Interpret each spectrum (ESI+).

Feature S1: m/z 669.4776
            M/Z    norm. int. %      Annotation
        133.086               5      C6H13O3+
        255.232             100     C16H31O2+
        256.232              11
        669.480              14 C34H69O12+ precursor
Result: Composition C34H69O12+; not identified further. Likely class: Fatty Acyls. Observed at 416 s.

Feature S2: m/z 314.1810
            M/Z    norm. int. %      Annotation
        133.083               4
        134.093               3
        149.060              11       C9H9O2+
        150.067               6
        165.112               3
        251.143               6
        269.163               4
        279.144               3
        297.155             100 C12H25O8+ (loss of NH3)
        298.160              18
        314.186               5
Result: C12H28NO8+; most likely C12H24O8 as [M+NH4]+. No structure assigned. Observed at 128 s.

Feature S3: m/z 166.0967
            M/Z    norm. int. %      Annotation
        107.059               6 C6H7N2+ (loss of C2H5NO)
        124.086              58 C6H10N3+ (loss of C2H2O)
        125.082               6
        148.092               9
        166.098             100 C8H12N3O+ precursor
Result: C8H12N3O+; most likely C8H11N3O as [M+H]+. No structure assigned. Observed at 594 s.

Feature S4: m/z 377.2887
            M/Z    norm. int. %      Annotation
         85.027              53       C4H5O2+
         89.059              15       C4H9O2+
         91.040              11       C3H7O3+
         91.071               7
         97.029              22       C5H5O2+
         99.042               6
        109.027               8       C6H5O2+
        123.084               6
        127.038              29       C6H7O3+
        145.048             100       C6H9O4+
        150.063               8
        155.106              11      C9H15O2+
        163.059              44      C6H11O5+
        165.072               9
        167.104               7
        185.120               8
        189.129               7      C13H17O+
        195.127               7
        213.162               7
        239.153               6
        241.197               6
        265.185               6
        297.195               8
        305.209               7
        339.167               6
        343.264               6
        343.292               6
        375.294               8
Result: C20H41O6+; most likely C20H40O6 as [M+H]+. No structure assigned. Observed at 353 s.
Structure candidates for C20H40O6 [M+H]+, most likely first: 2-(hydroxymethyl)-6-tetradecoxyoxane-3,4,5-triol, CCCCCCCCCCCCCCOC1OC(CO)C(O)C(O)C1O: 0.50 | 2-[(1R)-1,2-dihydroxyethyl]-5-tetradecoxyoxolane-3,4-diol, CCCCCCCCCCCCCCOC1OC(C(O)CO)C(O)C1O: 0.04 | something else: 0.46

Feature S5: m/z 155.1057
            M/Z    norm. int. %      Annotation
         93.069              13 C7H9+ (loss of C2H6O2)
         95.084              32 C7H11+ (loss of C2H4O2)
         99.039              13
        109.096              17
        111.078              10
        119.082               8
        137.096              57 C9H13O+ (loss of H2O)
        155.104             100
Result: [M+H]+ of Godecke (C9H14O2); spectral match. O=C1CC2(CCCCC2)CO1. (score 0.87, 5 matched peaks). Observed at 214 s.

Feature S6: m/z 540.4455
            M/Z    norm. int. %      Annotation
         87.046               3
         89.059              12
        117.093               4
        133.087               7
        158.974               4
        163.146               6
        164.964               4
        177.109              18
        195.121               4      C8H19O5+
        208.989               4
        217.109               3
        221.136               3
        232.142               3
        283.260               6
        285.269              10
        292.162               4
        327.199              14     C14H31O8+
        329.308              14
        365.195               3
        479.387               8
        485.261               5
        498.294               4
        523.361               4
        523.418              65 C28H59O8+ (loss of NH3)
        524.415              17 C27H58NO8+ (loss of CH4)
        525.427               5
        538.347               5
        540.443             100 C28H62NO8+ precursor
Result: Composition C28H62NO8+; not identified further. Another ion of the same compound would help confirm this. Observed at 441 s.

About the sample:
Sample origin: Homo sapiens
MS platform: maXis
Preparation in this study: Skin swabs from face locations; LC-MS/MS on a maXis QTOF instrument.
Material: facial skin swab
Treatment: Colgate facial cleanser
Time: day 1, 0 hours after first use
Dataset: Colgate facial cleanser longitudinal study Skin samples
